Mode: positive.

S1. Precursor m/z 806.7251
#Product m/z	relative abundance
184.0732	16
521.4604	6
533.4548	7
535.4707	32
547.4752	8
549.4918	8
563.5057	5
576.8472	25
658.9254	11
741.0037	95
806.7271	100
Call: [M+NH4]+ of TG 47:2, C50H92O6 (rule-based lipid annotation). Elutes at 10.0 min.
Assigned peaks: 521.4604: C33H61O4+ | 533.4548: C34H61O4+ | 535.4707: C34H63O4+ | 547.4752: C35H63O4+ | 549.4918: C35H65O4+ | 563.5057: C36H67O4+ | 806.7271: C50H96NO6+ precursor

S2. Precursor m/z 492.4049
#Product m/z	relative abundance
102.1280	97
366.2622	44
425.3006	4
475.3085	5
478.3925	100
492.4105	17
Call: The ion is C30H54NO4+. Elutes at 8.8 min.
Assigned peaks: 102.1280: C6H16N+ | 366.2622: C21H36NO4+ | 478.3925: C29H52NO4+ (CH2 lost) | 492.4105: C30H54NO4+ precursor

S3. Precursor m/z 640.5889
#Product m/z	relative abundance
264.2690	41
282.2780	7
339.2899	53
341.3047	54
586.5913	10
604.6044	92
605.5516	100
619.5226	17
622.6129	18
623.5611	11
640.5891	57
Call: The ion is C39H78NO5+. Class: Glycerolipids. Elutes at 8.4 min.
Assigned peaks: 264.2690: C18H34N+ | 282.2780: C18H36NO+ | 339.2899: C21H39O3+ | 341.3047: C21H41O3+ | 605.5516: C39H73O4+ (H2O + NH3 lost) | 623.5611: C39H75O5+ (NH3 lost) | 640.5891: C39H78NO5+ precursor

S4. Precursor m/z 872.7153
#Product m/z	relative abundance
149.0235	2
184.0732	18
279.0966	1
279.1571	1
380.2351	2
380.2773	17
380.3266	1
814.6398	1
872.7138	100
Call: PC 42:1, C50H98NO8P, [M+H]+; phosphatidylcholine by its class-specific fragments. Elutes at 8.7 min.
Assigned peaks: 149.0235: C8H5O3+ | 184.0732: C5H15NO4P+ | 380.3266: C20H47NO3P+ | 872.7138: C50H99NO8P+ precursor

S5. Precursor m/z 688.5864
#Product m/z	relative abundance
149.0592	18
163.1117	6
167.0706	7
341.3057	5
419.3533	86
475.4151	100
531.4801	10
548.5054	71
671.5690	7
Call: The ion is C43H78NO5+. Class: Glycerolipids. Elutes at 8.1 min.
Assigned peaks: 149.0592: C9H9O2+ | 163.1117: C11H15O+ | 167.0706: C9H11O3+ | 341.3057: C21H41O3+ | 419.3533: C27H47O3+ | 475.4151: C31H55O3+ | 531.4801: C35H63O3+ | 548.5054: C35H66NO3+

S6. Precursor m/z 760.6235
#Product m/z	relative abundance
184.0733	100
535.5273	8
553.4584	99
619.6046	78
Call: The ion is C43H87NO7P+. Class: Glycerophospholipids. Elutes at 8.2 min.
Assigned peaks: 184.0733: C5H15NO4P+ | 553.4584: C30H66O6P+ | 619.6046: C41H79O3+

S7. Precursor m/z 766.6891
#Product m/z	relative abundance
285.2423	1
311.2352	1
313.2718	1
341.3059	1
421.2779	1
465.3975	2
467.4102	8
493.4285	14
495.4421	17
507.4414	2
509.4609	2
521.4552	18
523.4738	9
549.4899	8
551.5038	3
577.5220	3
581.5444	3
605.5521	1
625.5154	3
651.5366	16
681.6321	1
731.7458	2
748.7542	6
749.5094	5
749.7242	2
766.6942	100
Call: Level 3: TG 44:1 | C47H88O6 | [M+NH4]+. Elutes at 9.8 min.
Assigned peaks: 285.2423: C17H33O3+ | 311.2352: C22H31O+ | 313.2718: C19H37O3+ | 341.3059: C21H41O3+ | 465.3975: C29H53O4+ | 467.4102: C29H55O4+ | 493.4285: C31H57O4+ | 495.4421: C31H59O4+ | 507.4414: C32H59O4+ | 521.4552: C33H61O4+ | 523.4738: C33H63O4+ | 549.4899: C35H65O4+ | 551.5038: C35H67O4+ | 577.5220: C37H69O4+ | 605.5521: C39H73O4+ | 766.6942: C47H92NO6+ precursor

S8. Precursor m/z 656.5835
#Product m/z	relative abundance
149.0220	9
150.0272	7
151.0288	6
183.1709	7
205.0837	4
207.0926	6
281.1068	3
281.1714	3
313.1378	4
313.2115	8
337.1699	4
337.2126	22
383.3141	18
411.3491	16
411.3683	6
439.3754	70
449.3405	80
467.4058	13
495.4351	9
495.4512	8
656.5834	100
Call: Lipid: TG 36:0 (C39H74O6, [M+NH4]+). Elutes at 8.6 min.
Assigned peaks: 383.3141: C23H43O4+ | 411.3491: C25H47O4+ | 439.3754: C27H51O4+ | 656.5834: C39H78NO6+ precursor

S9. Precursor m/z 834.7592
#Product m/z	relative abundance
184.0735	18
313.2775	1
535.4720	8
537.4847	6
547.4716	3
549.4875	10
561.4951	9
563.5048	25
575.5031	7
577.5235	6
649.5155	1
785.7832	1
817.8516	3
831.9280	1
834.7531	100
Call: Formula only (level 4): ion C52H100NO6+; adduct uncertain. Elutes at 10.3 min.
Assigned peaks: 184.0735: C9H12O4+• | 535.4720: C34H63O4+ | 537.4847: C34H65O4+ | 547.4716: C35H63O4+ | 549.4875: C35H65O4+ | 563.5048: C36H67O4+ | 575.5031: C37H67O4+ | 577.5235: C37H69O4+ | 834.7531: C52H100NO6+ precursor

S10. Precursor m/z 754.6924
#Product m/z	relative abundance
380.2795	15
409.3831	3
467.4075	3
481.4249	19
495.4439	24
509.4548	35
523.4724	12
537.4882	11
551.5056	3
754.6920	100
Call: The ion is C46H92NO6+. Class: Glycerolipids. Elutes at 9.8 min.
Assigned peaks: 380.2795: C22H38NO4+ | 409.3831: C30H49+ | 467.4075: C29H55O4+ | 481.4249: C30H57O4+ | 495.4439: C31H59O4+ | 509.4548: C32H61O4+ | 523.4724: C33H63O4+ | 537.4882: C34H65O4+ | 551.5056: C35H67O4+ | 754.6920: C46H92NO6+ precursor

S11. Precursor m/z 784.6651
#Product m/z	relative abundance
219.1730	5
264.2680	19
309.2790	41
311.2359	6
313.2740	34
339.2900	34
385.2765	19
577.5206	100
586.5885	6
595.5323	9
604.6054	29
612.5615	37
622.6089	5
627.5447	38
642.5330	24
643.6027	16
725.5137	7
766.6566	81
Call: Lipid HexCer 40:1;O2 (C46H89NO8, [M+H]+); chains and positions are not fixed. Elutes at 7.9 min.
Assigned peaks: 219.1730: C15H23O+ | 264.2680: C18H34N+ | 309.2790: C20H37O2+ | 311.2359: C22H31O+ | 313.2740: C19H37O3+ | 339.2900: C21H39O3+ | 577.5206: C37H69O4+ | 586.5885: C40H76NO+ | 595.5323: C37H71O5+ | 604.6054: C40H78NO2+ | 642.5330: C37H72NO7+ | 643.6027: C43H79O3+ | 766.6566: C46H88NO7+ (H2O lost)

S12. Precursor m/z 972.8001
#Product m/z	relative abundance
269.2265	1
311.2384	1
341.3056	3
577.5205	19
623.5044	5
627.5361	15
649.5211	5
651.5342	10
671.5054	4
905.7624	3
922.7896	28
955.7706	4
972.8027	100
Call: The ion is C63H106NO6+. Class: Glycerolipids. Elutes at 10.2 min.
Assigned peaks: 269.2265: C20H29+ | 311.2384: C22H31O+ | 341.3056: C21H41O3+ | 577.5205: C37H69O4+ | 623.5044: C41H67O4+ | 627.5361: C41H71O4+ | 649.5211: C43H69O4+ | 651.5342: C43H71O4+ | 671.5054: C45H67O4+ | 905.7624: C59H101O6+ (C4H5N lost) | 922.7896: C59H104NO6+ (C4H2 lost) | 955.7706: C63H103O6+ (NH3 lost) | 972.8027: C63H106NO6+ precursor

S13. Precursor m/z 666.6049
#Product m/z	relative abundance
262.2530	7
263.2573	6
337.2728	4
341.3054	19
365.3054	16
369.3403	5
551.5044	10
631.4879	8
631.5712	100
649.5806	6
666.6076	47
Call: Likely formula C41H76O5 ([M+NH4]+, ion C41H80NO5+). Class: Glycerolipids. Elutes at 8.5 min.
Assigned peaks: 262.2530: C18H32N+ | 337.2728: C21H37O3+ | 341.3054: C21H41O3+ | 365.3054: C23H41O3+ | 551.5044: C35H67O4+ | 631.5712: C41H75O4+ (H2O + NH3 lost) | 649.5806: C41H77O5+ (NH3 lost) | 666.6076: C41H80NO5+ precursor

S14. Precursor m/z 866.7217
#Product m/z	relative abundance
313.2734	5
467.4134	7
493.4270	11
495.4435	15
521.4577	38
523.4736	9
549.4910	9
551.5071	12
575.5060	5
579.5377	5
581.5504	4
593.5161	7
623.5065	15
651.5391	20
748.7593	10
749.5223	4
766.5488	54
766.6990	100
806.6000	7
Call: [M+NH4]+ of TG 52:7, C55H92O6 (rule-based lipid annotation). Elutes at 9.8 min.
Assigned peaks: 313.2734: C19H37O3+ | 493.4270: C31H57O4+ | 495.4435: C31H59O4+ | 521.4577: C33H61O4+ | 523.4736: C33H63O4+ | 575.5060: C37H67O4+ | 579.5377: C37H71O4+ | 581.5504: C37H73O4+ | 593.5161: C37H69O5+ | 623.5065: C41H67O4+ | 651.5391: C43H71O4+

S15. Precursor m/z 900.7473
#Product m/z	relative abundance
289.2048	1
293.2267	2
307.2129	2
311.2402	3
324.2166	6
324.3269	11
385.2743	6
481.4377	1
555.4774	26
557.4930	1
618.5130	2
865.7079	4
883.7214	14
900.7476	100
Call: The ion is C59H98NO5+. Class: Glycerolipids. Elutes at 9.5 min.
Assigned peaks: 293.2267: C22H29+ | 324.2166: C18H30NO4+ | 324.3269: C21H42NO+ | 385.2743: C25H37O3+ | 481.4377: C34H57O+ | 555.4774: C37H63O3+ | 557.4930: C37H65O3+ | 618.5130: C38H68NO5+ | 865.7079: C59H93O4+ (H2O + NH3 lost) | 883.7214: C59H95O5+ (NH3 lost) | 900.7476: C59H98NO5+ precursor

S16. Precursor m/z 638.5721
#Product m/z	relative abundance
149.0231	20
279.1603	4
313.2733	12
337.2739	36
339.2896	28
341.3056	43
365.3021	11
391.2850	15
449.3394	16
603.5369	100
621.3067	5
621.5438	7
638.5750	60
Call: [M+NH4]+ of DG 36:2, C39H72O5 (rule-based lipid annotation). Elutes at 8.0 min.
Assigned peaks: 149.0231: C8H5O3+ | 279.1603: C16H23O4+ | 313.2733: C19H37O3+ | 337.2739: C21H37O3+ | 339.2896: C21H39O3+ | 341.3056: C21H41O3+ | 603.5369: C39H71O4+ (H2O + NH3 lost) | 621.5438: C39H73O5+ (NH3 lost) | 638.5750: C39H76NO5+ precursor

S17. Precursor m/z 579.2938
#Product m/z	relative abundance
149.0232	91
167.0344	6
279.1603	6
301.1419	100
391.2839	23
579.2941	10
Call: The ion is C32H44NaO8+. Elutes at 8.8 min.
Assigned peaks: 149.0232: C8H5O3+ | 167.0344: C8H7O4+ | 279.1603: C16H23O4+ | 579.2941: C32H44NaO8+ precursor

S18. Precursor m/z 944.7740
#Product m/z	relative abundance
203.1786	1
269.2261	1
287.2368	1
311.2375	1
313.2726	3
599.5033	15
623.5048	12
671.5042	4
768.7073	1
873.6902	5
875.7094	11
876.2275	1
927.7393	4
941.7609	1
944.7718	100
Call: The ion is C61H102NO6+. Class: Glycerolipids. Elutes at 10.0 min.
Assigned peaks: 203.1786: C15H23+ | 269.2261: C20H29+ | 287.2368: C20H31O+ | 311.2375: C22H31O+ | 313.2726: C19H37O3+ | 599.5033: C39H67O4+ | 623.5048: C41H67O4+ | 671.5042: C45H67O4+ | 873.6902: C56H91NO6+• | 875.7094: C57H95O6+ (C4H7N lost) | 927.7393: C61H99O6+ (NH3 lost) | 944.7718: C61H102NO6+ precursor

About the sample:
Source: Mus musculus
Material: retinal tissue
Time: 1 year old
Genotype: wild type
Project: Metabolomics Workbench ST000682 - GNPS - Retinal tissue knockout to study efflux of cholesterol (AGCA1/G1 double KO - TY and LysM cre) - part II
